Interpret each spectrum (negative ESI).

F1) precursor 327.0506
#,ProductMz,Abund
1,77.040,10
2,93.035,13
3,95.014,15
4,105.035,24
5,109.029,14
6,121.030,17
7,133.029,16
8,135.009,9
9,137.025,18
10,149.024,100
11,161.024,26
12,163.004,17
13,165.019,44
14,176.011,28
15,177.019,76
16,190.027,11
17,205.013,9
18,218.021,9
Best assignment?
Composition C17H11O7-; not identified further. Estimated probability 1.00. RT = 3.1 min CE 60.
Fragment ions: 77.040: C6H5-; 93.035: C6H5O-; 95.014: C5H3O2-; 105.035: C7H5O-; 109.029: C6H5O2-; 121.030: C7H5O2-; 133.029: C8H5O2-; 137.025: C7H5O3-; 149.024: C8H5O3-; 161.024: C9H5O3-; 165.019: C8H5O4-; 177.019: C9H5O4-; 190.027: C10H6O4-•

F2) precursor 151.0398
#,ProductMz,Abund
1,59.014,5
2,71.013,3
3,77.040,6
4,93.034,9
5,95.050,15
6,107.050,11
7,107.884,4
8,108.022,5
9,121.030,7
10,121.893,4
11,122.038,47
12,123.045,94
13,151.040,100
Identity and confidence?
Composition C8H7O3-; not identified further. Estimated probability 1.00. RT = 3.1 min CE 60.
Fragment ions: 59.014: C2H3O2-; 77.040: C6H5-; 93.034: C6H5O-; 95.050: C6H7O-; 107.050: C7H7O-; 121.030: C7H5O2-; 122.038: C7H6O2-•; 123.045: C7H7O2-; 151.040: C8H7O3- precursor

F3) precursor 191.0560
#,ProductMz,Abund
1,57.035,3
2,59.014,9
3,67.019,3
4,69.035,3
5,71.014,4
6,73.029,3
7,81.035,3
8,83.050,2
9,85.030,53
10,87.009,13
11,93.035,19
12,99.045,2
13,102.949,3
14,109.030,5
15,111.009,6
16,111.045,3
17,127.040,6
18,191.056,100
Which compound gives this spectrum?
Putatively Quinic acid (C7H12O6, [M-H]-): O=C(O)C1(O)CC(O)C(O)C(O)C1. Belongs to Organic oxygen compounds / Organooxygen compounds. RT = 3.1 min CE 60.
Fragment ions: 57.035: C3H5O-; 59.014: C2H3O2- acetate or sugar cross-ring ion; 67.019: C4H3O-; 69.035: C4H5O-; 71.014: C3H3O2-; 73.029: C3H5O2-; 81.035: C5H5O-; 83.050: C5H7O-; 85.030: C4H5O2-; 87.009: C3H3O3-; 93.035: C6H5O-; 99.045: C5H7O2-; 109.030: C6H5O2-; 111.045: C6H7O2-; 127.040: C6H7O3-; 191.056: C7H11O6- precursor

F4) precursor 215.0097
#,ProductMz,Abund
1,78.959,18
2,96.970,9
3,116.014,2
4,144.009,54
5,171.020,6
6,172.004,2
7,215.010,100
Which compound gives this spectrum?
C10H3N2O4-; most likely C10H4N2O4 as [M-H]-. No structure assigned. Estimated probability 0.98. RT = 3.2 min CE 60.
Structure candidates for C10H4N2O4 [M-H]-, most likely first: pyrrolo[3,4-f]isoindole-1,3,5,7-tetrone, O=c1[nH]c(=O)c2cc3c(=O)[nH]c(=O)c3cc12: 0.49; pyrrolo[3,4-e]isoindole-1,3,6,8-tetrone, O=c1[nH]c(=O)c2c1ccc1c(=O)[nH]c(=O)c12: 0.11; 3,5-diiminofuro[3,4-f][2]benzofuran-1,7-dione, N=c1oc(=O)c2cc3c(=O)oc(=N)c3cc12: 0.04; not listed: 0.36

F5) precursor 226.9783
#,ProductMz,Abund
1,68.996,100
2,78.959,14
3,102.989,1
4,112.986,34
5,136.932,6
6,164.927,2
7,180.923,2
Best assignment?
Composition C4HF6O4-; not identified further. Likely class: Carboxylic acids and derivatives. Estimated probability 0.98. RT = 3.2 min CE 60.
Fragment ions: 68.996: CF3-; 112.986: C2F3O2-

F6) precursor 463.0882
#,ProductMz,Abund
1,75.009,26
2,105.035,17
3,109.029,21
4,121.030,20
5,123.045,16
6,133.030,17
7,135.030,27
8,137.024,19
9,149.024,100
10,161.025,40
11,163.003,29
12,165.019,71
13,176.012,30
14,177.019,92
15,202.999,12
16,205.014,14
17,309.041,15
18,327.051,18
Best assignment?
C21H19O12-; most likely C21H20O12 as [M-H]-. No structure assigned. Estimated probability 0.80. RT = 3.2 min CE 60.
Fragment ions: 75.009: C2H3O3-; 105.035: C7H5O-; 109.029: C6H5O2-; 121.030: C7H5O2-; 123.045: C7H7O2-; 133.030: C8H5O2-; 135.030: C4H7O5-; 137.024: C7H5O3-; 149.024: C8H5O3-; 161.025: C9H5O3-; 165.019: C8H5O4-; 177.019: C9H5O4-; 309.041: C17H9O6-; 327.051: C17H11O7-

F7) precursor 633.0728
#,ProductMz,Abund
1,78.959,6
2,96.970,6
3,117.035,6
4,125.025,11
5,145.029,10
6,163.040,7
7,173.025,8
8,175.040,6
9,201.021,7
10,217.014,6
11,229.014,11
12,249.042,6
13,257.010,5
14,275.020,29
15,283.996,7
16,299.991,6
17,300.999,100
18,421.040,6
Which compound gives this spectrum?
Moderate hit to Corilagin, c1c(O)c(O)c(O)c2c1C(=O)OCC1OC(OC(=O)c3cc(O)c(O)c(O)c3)C(O)C(OC(=O)c3cc(O)c(O)c(O)c3-2)C1O; C27H22O18 as [M-H]-. The formula is firmer than the structure. Belongs to Tannins. RT = 3.2 min CE 60.
Fragment ions: 117.035: C8H5O-; 125.025: C6H5O3-; 145.029: C9H5O2-; 163.040: C9H7O3-; 175.040: C10H7O3-; 275.020: C13H7O7-

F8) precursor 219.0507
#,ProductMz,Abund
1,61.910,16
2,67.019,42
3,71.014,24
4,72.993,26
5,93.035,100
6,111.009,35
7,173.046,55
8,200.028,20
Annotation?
Composition C8H11O7-; not identified further. Estimated probability 1.00. RT = 3.3 min CE 60.
Fragment ions: 67.019: C4H3O-; 71.014: C3H3O2-; 72.993: C2HO3-; 93.035: C6H5O-; 111.009: C5H3O3-; 173.046: C7H9O5-

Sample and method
Instrument: Thermo Q Exactive Orbitrap
Sample metadata: method: negative mode; run type: pooled QC; chromatography: Reversed phase; ACQUITY UPLC BEH C18 (100 x 2.1mm,1.7um); material: Plant
Title: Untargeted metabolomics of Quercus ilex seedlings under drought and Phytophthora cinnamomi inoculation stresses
